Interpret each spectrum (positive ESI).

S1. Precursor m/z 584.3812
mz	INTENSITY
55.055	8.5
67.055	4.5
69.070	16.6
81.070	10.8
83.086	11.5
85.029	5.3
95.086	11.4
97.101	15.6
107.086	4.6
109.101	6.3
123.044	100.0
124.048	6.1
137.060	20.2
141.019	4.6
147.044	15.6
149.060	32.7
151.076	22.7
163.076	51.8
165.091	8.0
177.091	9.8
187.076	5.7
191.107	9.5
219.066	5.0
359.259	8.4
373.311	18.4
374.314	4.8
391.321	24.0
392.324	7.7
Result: Ion C31H54NO9+, likely [M+NH4]+ of C31H50O9; structure open. Observed at 312 s.
Fragment ions: m/z 55.055 C4H7+; m/z 67.055 C5H7+; m/z 69.070 C5H9+; m/z 81.070 C6H9+; m/z 83.086 C6H11+; m/z 85.029 C4H5O2+; m/z 95.086 C7H11+; m/z 97.101 C7H13+; m/z 107.086 C8H11+; m/z 109.101 C8H13+; m/z 123.044 C7H7O2+; m/z 137.060 C8H9O2+; m/z 141.019 C6H5O4+; m/z 147.044 C9H7O2+; m/z 149.060 C9H9O2+; m/z 151.076 C9H11O2+; m/z 163.076 C10H11O2+; m/z 165.091 C10H13O2+; m/z 177.091 C11H13O2+; m/z 187.076 C12H11O2+; m/z 191.107 C12H15O2+; m/z 219.066 C12H11O4+; m/z 359.259 C23H35O3+; m/z 373.311 C25H41O2+; m/z 391.321 C25H43O3+

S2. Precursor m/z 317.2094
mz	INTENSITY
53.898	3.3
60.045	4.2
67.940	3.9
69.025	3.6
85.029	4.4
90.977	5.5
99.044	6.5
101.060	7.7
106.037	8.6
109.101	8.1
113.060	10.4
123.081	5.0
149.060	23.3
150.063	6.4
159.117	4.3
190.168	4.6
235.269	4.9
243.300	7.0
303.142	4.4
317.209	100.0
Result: Composition C18H30NaO3+; not identified further. This ion alone may not settle the call. Observed at 326 s.
Fragment ions: m/z 85.029 C4H5O2+; m/z 99.044 C5H7O2+; m/z 101.060 C5H9O2+; m/z 109.101 C8H13+; m/z 113.060 C6H9O2+; m/z 123.081 C8H11O+; m/z 149.060 C9H9O2+; m/z 159.117 C12H15+; m/z 317.209 precursor

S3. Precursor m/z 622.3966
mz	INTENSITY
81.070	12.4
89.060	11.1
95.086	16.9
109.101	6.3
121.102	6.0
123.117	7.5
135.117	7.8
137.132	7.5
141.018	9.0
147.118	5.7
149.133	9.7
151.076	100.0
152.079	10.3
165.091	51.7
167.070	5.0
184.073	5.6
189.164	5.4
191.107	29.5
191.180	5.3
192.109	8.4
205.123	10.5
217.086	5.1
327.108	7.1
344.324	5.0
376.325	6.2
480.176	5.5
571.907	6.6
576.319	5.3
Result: Ion C34H56NO9+, likely [M+NH4]+ of C34H52O9; structure open. Class: Prenol lipids. Observed at 319 s.
Fragment ions: m/z 81.070 C6H9+; m/z 95.086 C7H11+; m/z 109.101 C8H13+; m/z 121.102 C9H13+; m/z 123.117 C9H15+; m/z 135.117 C10H15+; m/z 137.132 C10H17+; m/z 141.018 C6H5O4+; m/z 147.118 C11H15+; m/z 149.133 C11H17+; m/z 151.076 C9H11O2+; m/z 165.091 C10H13O2+; m/z 167.070 C9H11O3+; m/z 189.164 C14H21+; m/z 191.107 C12H15O2+; m/z 191.180 C14H23+; m/z 205.123 C13H17O2+; m/z 217.086 C13H13O3+; m/z 327.108 C15H19O8+

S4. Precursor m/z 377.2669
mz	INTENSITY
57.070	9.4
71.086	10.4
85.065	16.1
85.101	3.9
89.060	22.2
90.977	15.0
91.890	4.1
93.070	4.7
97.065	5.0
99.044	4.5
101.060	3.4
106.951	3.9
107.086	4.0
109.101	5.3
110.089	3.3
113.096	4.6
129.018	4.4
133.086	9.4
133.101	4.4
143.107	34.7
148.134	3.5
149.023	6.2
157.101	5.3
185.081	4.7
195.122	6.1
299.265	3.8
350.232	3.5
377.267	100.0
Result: Composition C21H38NaO4+; not identified further. This ion alone may not settle the call. Observed at 364 s.
Fragment ions: m/z 57.070 C4H9+; m/z 71.086 C5H11+; m/z 85.065 C5H9O+; m/z 85.101 C6H13+; m/z 93.070 C7H9+; m/z 97.065 C6H9O+; m/z 99.044 C5H7O2+; m/z 101.060 C5H9O2+; m/z 107.086 C8H11+; m/z 109.101 C8H13+; m/z 113.096 C7H13O+; m/z 129.018 C5H5O4+; m/z 133.101 C10H13+; m/z 143.107 C8H15O2+; m/z 157.101 C12H13+; m/z 185.081 C9H13O4+; m/z 377.267 precursor

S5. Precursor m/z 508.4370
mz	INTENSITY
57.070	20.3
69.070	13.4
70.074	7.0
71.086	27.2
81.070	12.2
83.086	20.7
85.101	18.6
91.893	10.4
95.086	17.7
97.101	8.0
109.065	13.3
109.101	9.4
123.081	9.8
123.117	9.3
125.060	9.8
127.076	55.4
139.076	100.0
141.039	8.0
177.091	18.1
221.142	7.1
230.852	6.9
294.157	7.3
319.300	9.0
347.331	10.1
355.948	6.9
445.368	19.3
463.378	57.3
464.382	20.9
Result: Composition C31H58NO4+; not identified further. Observed at 443 s.
Fragment ions: m/z 57.070 C4H9+; m/z 69.070 C5H9+; m/z 71.086 C5H11+; m/z 81.070 C6H9+; m/z 83.086 C6H11+; m/z 85.101 C6H13+; m/z 95.086 C7H11+; m/z 97.101 C7H13+; m/z 109.065 C7H9O+; m/z 109.101 C8H13+; m/z 123.081 C8H11O+; m/z 123.117 C9H15+; m/z 125.060 C7H9O2+; m/z 127.076 C7H11O2+; m/z 139.076 C8H11O2+; m/z 177.091 C11H13O2+; m/z 319.300 C22H39O+; m/z 347.331 C24H43O+; m/z 445.368 C29H49O3+ loss of C2H9NO; m/z 463.378 C29H51O4+ loss of C2H7N

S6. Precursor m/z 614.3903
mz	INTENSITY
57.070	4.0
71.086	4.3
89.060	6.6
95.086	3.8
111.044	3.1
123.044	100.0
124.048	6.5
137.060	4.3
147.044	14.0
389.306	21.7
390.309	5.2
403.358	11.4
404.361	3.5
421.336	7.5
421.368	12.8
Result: Ion C32H56NO10+, likely [M+NH4]+ of C32H52O10; structure open. Observed at 357 s.
Fragment ions: m/z 57.070 C4H9+; m/z 71.086 C5H11+; m/z 89.060 C4H9O2+; m/z 123.044 C7H7O2+; m/z 137.060 C8H9O2+; m/z 147.044 C9H7O2+; m/z 389.306 C25H41O3+; m/z 403.358 C27H47O2+; m/z 421.368 C27H49O3+

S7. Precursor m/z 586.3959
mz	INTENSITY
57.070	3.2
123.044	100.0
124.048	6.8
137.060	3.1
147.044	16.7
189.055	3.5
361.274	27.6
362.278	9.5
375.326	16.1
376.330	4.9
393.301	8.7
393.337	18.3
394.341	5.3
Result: Ion C31H56NO9+, likely [M+NH4]+ of C31H52O9; structure open. Observed at 328 s.
Fragment ions: m/z 123.044 C7H7O2+; m/z 147.044 C9H7O2+; m/z 361.274 C23H37O3+; m/z 375.326 C25H43O2+; m/z 393.301 C24H41O4+; m/z 393.337 C25H45O3+

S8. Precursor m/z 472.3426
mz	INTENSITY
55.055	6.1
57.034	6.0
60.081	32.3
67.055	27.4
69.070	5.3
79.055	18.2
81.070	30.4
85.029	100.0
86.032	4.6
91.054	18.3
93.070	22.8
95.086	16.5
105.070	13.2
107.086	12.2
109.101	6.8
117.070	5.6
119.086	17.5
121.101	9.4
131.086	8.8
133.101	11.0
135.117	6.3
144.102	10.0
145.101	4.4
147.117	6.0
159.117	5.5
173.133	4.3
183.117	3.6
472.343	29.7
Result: Composition C29H46NO4+; not identified further. Class: Fatty Acyls. Observed at 310 s.
Fragment ions: m/z 55.055 C4H7+; m/z 57.034 C3H5O+; m/z 60.081 C3H10N+; m/z 67.055 C5H7+; m/z 69.070 C5H9+; m/z 79.055 C6H7+; m/z 81.070 C6H9+; m/z 85.029 C4H5O2+; m/z 91.054 C7H7+; m/z 93.070 C7H9+; m/z 95.086 C7H11+; m/z 105.070 C8H9+; m/z 107.086 C8H11+; m/z 109.101 C8H13+; m/z 117.070 C9H9+; m/z 119.086 C9H11+; m/z 121.101 C9H13+; m/z 131.086 C10H11+; m/z 133.101 C10H13+; m/z 135.117 C10H15+; m/z 144.102 C7H14NO2+; m/z 145.101 C11H13+; m/z 147.117 C11H15+; m/z 159.117 C12H15+; m/z 173.133 C13H17+; m/z 472.343 precursor

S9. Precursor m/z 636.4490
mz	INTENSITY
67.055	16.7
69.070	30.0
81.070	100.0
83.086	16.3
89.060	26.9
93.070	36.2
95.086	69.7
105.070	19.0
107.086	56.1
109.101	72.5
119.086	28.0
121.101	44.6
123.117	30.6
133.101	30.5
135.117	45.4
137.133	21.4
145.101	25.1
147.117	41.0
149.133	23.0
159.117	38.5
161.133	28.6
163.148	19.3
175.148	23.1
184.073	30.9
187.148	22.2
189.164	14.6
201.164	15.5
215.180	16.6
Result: [M+NH4]+ of C36H58O8; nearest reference CC1(C)CCC2(C(=O)OC3OC(CO)C(O)C(O)C3O)CCC3(C)C(=CCC4C5(C)CCC(O)C(C)(C)C5CCC43C)C2C1, or a close isomer. Compound class: Prenol lipids. Observed at 348 s.
Fragment ions: m/z 69.070 C5H9+; m/z 81.070 C6H9+; m/z 83.086 C6H11+; m/z 93.070 C7H9+; m/z 95.086 C7H11+; m/z 105.070 C8H9+; m/z 107.086 C8H11+; m/z 109.101 C8H13+; m/z 119.086 C9H11+; m/z 121.101 C9H13+; m/z 123.117 C9H15+; m/z 133.101 C10H13+; m/z 135.117 C10H15+; m/z 147.117 C11H15+; m/z 149.133 C11H17+; m/z 161.133 C12H17+; m/z 163.148 C12H19+; m/z 175.148 C13H19+; m/z 189.164 C14H21+; m/z 201.164 C15H21+

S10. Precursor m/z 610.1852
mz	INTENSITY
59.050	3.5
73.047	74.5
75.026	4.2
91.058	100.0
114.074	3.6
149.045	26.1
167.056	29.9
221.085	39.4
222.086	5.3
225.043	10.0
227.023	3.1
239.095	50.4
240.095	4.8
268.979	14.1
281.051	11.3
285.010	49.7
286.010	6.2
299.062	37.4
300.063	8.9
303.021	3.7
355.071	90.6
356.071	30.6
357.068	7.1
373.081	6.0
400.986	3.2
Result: Unassigned. Observed at 399 s.

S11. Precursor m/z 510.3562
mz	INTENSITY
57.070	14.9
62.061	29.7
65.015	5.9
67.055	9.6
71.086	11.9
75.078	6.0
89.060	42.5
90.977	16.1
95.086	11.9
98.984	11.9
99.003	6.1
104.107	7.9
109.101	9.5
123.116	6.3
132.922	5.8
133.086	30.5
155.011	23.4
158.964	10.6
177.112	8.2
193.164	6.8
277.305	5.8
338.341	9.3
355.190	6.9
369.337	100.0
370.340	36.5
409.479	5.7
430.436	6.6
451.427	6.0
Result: Fragments are those of a lysophosphatidylethanolamine. Mass fits LPE 20:0, C25H52NO7P, as [M+H]+. The spectrum gives chain length, not branching or attachment site. Observed at 366 s.
Fragment ions: m/z 57.070 C4H9+; m/z 62.061 C2H8NO+; m/z 67.055 C5H7+; m/z 71.086 C5H11+; m/z 95.086 C7H11+; m/z 98.984 H4O4P+; m/z 109.101 C8H13+; m/z 123.116 C9H15+; m/z 155.011 C3H8O5P+; m/z 355.190 C15H32O7P+; m/z 369.337 C23H45O3+

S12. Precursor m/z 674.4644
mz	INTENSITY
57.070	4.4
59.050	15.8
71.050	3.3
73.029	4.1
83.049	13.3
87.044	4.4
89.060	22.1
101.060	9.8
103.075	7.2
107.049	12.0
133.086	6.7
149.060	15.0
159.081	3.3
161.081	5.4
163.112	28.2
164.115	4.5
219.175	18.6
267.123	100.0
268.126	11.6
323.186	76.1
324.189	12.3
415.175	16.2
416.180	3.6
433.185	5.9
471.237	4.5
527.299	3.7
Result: Ion C39H64NO8+, likely [M+NH4]+ of C39H60O8; structure open. Class: Benzene and substituted derivatives. Observed at 390 s.
Structure candidates for C39H60O8 [M+NH4]+, most likely first: CC(C)(C)c1cc(CCC(=O)OCC(CO)(CO)COC(=O)CCc2cc(C(C)(C)C)c(O)c(C(C)(C)C)c2)cc(C(C)(C)C)c1O 60%; not listed 40%
Fragment ions: m/z 57.070 C4H9+; m/z 59.050 C3H7O+; m/z 73.029 C3H5O2+; m/z 83.049 C5H7O+; m/z 87.044 C4H7O2+; m/z 101.060 C5H9O2+; m/z 103.075 C5H11O2+; m/z 107.049 C7H7O+; m/z 149.060 C9H9O2+; m/z 161.081 C7H13O4+; m/z 163.112 C11H15O+; m/z 219.175 C15H23O+; m/z 267.123 C14H19O5+; m/z 323.186 C18H27O5+

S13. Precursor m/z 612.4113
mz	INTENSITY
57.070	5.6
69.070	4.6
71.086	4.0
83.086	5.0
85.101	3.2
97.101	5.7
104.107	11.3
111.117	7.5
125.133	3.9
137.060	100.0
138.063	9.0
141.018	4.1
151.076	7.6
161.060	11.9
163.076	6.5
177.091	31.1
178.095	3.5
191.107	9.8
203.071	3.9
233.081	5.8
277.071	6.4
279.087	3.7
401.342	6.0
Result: Ion C33H58NO9+, likely [M+NH4]+ of C33H54O9; structure open. Class: Prenol lipids. Observed at 333 s.
Fragment ions: m/z 57.070 C4H9+; m/z 69.070 C5H9+; m/z 71.086 C5H11+; m/z 83.086 C6H11+; m/z 97.101 C7H13+; m/z 111.117 C8H15+; m/z 137.060 C8H9O2+; m/z 141.018 C6H5O4+; m/z 151.076 C9H11O2+; m/z 161.060 C10H9O2+; m/z 163.076 C10H11O2+; m/z 177.091 C11H13O2+; m/z 191.107 C12H15O2+; m/z 233.081 C13H13O4+; m/z 277.071 C14H13O6+; m/z 401.342 C27H45O2+

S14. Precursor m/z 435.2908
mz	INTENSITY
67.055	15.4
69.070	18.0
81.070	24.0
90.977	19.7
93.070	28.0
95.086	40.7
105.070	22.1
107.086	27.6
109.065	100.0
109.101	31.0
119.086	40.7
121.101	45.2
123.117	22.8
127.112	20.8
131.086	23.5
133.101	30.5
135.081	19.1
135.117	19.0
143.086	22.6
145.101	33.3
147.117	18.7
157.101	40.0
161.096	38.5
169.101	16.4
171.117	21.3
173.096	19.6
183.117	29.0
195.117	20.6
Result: Composition C29H39O3+; not identified further. Observed at 330 s.
Fragment ions: m/z 67.055 C5H7+; m/z 69.070 C5H9+; m/z 81.070 C6H9+; m/z 93.070 C7H9+; m/z 95.086 C7H11+; m/z 105.070 C8H9+; m/z 107.086 C8H11+; m/z 109.065 C7H9O+; m/z 109.101 C8H13+; m/z 119.086 C9H11+; m/z 121.101 C9H13+; m/z 123.117 C9H15+; m/z 127.112 C8H15O+; m/z 131.086 C10H11+; m/z 133.101 C10H13+; m/z 135.081 C9H11O+; m/z 135.117 C10H15+; m/z 143.086 C11H11+; m/z 145.101 C11H13+; m/z 147.117 C11H15+; m/z 157.101 C12H13+; m/z 161.096 C11H13O+; m/z 169.101 C13H13+; m/z 171.117 C13H15+; m/z 173.096 C12H13O+; m/z 183.117 C14H15+; m/z 195.117 C15H15+

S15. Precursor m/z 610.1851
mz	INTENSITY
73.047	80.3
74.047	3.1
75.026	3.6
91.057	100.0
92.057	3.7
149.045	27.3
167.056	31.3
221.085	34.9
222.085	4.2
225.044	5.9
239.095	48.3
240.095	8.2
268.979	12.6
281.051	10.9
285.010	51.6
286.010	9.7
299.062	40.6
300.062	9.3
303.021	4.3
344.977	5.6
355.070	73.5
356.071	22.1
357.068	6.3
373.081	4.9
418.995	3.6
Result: Not annotated. Observed at 421 s.

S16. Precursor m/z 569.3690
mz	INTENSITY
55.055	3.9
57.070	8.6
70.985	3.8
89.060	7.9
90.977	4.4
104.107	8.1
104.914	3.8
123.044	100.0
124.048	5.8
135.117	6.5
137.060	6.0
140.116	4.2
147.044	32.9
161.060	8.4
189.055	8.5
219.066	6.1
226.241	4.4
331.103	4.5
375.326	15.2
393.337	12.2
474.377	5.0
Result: Ion C31H53O9+, likely [M+H]+ of C31H52O9; structure open. Observed at 328 s.
Fragment ions: m/z 57.070 C4H9+; m/z 123.044 C7H7O2+; m/z 135.117 C10H15+; m/z 137.060 C8H9O2+; m/z 147.044 C9H7O2+; m/z 161.060 C10H9O2+; m/z 189.055 C11H9O3+; m/z 219.066 C12H11O4+; m/z 331.103 C14H19O9+; m/z 375.326 C25H43O2+; m/z 393.337 C25H45O3+

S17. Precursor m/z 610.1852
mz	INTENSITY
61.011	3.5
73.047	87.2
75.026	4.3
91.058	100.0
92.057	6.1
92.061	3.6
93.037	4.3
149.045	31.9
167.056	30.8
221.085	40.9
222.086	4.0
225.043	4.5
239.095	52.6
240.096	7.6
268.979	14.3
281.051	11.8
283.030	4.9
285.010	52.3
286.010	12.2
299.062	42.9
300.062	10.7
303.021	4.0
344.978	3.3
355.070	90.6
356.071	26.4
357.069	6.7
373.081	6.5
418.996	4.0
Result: Not annotated. Observed at 410 s.

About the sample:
Organism or sample type: Mus musculus
Instrument: Q Exactive
Preparation in this study: Feces extracted with cold 50% methanol (10 uL per mg), bead homogenized. UHPLC Kinetex C18, water/acetonitrile with 0.1% formic acid, 10 min gradient, Q Exactive, positive ESI, DDA.
Material: feces
Method: C18 positive mode DDA Q Exactive
Dataset: Maternal Infant Mouse Antibiotics
